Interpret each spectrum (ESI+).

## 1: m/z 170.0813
strong (>30%): 128.0708 [C6H10NO2+ (C2H2O lost)] 111.0442 [C6H7O2+ (C2H5NO lost)] 83.0494 [C5H7O+ (C3H5NO2 lost)] 84.0446 [C4H6NO+ (C4H6O2 lost)]
medium (5-30%): 110.0602 [C6H8NO+ (C2H4O2 lost)] 82.0654 [C5H8N+ (C3H4O3 lost)] 170.0821 [C8H12NO3+ (precursor)] 152.0708 [C8H10NO2+ (H2O lost)] 152.1072 98.0602 [C5H8NO+ (C3H4O2 lost)] 86.0603 [C4H8NO+ (C4H4O2 lost)] 126.0553 [C6H8NO2+ (C2H4O lost)] 100.0758 [C5H10NO+ (C3H2O2 lost)] 138.0554 [C7H8NO2+ (CH4O lost)] 138.0915 124.0760 [C7H10NO+ (CH2O2 lost)]
weak (<5%): 96.0446 [C5H6NO+ (C3H6O2 lost)] 124.0064 110.0966 124.0392
Result: Ion formula C8H12NO3+; adduct and structure open. Confidence 1.00. Observed at 0.8 min.

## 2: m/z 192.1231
strong (>30%): 160.0971 [C7H14NO3+ (CH4O lost)] 84.0446 [C4H6NO+] 98.0602 [C5H8NO+ (C3H10O3 lost)] 118.0863 [C5H12NO2+ (C3H6O2 lost)] 192.1230 [C8H18NO4+ (precursor)]
medium (5-30%): 102.0551 [C4H8NO2+ (C4H10O2 lost)] 86.0602 [C4H8NO+] 142.0865 [C7H12NO2+ (CH6O2 lost)] 113.0598 [C6H9O2+ (C2H9NO2 lost)] 99.0442 [C5H7O2+ (C3H11NO2 lost)] 128.0707 [C6H10NO2+ (C2H8O2 lost)] 88.0759 [C4H10NO+] 174.1127 [C8H16NO3+ (H2O lost)] 100.0758 [C5H10NO+ (C3H8O3 lost)] 85.0286 [C4H5O2+] 143.0705 [C7H11O3+ (CH7NO lost)] 97.0649 [C6H9O+ (C2H9NO3 lost)] 101.0599 [C5H9O2+ (C3H9NO2 lost)] 112.0759 [C6H10NO+ (C2H8O3 lost)] 114.0915 [C6H12NO+ (C2H6O3 lost)] 83.0494 [C5H7O+] 132.1021 [C6H14NO2+ (C2H4O2 lost)]
Result: Ion formula C8H18NO4+; adduct and structure open. Confidence 1.00. Observed at 0.9 min.

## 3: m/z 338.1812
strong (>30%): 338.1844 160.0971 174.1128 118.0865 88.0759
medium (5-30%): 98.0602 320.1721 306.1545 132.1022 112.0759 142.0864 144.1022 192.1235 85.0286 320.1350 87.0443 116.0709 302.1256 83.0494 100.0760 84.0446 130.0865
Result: Unknown. Observed at 0.9 min.

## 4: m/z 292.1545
strong (>30%): 292.1554 [C16H22NO4+ (precursor)]
weak (<5%): 139.0756 [C8H11O2+] 260.1495 274.1082 194.1005 274.1445 [C16H20NO3+ (H2O lost)] 114.0552 [C5H8NO2+] 180.0852 257.1022 239.0916 156.1018 [C8H14NO2+] 257.0655 110.0598 [C6H8NO+] 260.1121 124.0757 [C7H10NO+] 192.1366 83.0493 [C5H7O+] 232.1350 95.0491 [C6H7O+] 275.1048 138.0552 [C7H8NO2+] 212.1114
Result: Ion formula C16H22NO4+; adduct and structure open. Confidence 0.90. Observed at 1.3 min.

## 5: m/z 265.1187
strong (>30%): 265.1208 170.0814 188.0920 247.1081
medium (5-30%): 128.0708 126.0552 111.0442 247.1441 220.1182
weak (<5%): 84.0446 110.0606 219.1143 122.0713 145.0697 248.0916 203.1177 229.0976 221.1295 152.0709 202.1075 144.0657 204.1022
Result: Not annotated. Observed at 1.3 min.

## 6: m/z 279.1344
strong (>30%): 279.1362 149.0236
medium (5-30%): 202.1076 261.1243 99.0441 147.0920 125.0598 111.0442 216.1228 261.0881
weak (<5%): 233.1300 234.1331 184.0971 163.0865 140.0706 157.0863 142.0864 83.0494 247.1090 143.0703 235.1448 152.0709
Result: Unassigned. Observed at 1.4 min.

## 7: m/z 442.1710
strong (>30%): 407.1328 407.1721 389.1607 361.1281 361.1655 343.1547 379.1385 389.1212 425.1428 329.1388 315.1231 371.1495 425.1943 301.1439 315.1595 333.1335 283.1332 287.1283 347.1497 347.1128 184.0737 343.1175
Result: Unassigned. Observed at 5.0 min.

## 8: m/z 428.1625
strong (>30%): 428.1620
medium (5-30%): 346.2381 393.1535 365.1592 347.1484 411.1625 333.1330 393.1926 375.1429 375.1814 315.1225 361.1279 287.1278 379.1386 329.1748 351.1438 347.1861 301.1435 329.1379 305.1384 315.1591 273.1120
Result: Not annotated. Observed at 6.1 min.

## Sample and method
Source given for the study: Ocean Environmental Samples
Mass spectrometer: Q Exactive
Method: Q Exactive LC-MS
Title: 220420 PlumesBlooms EnvMetabOrbi
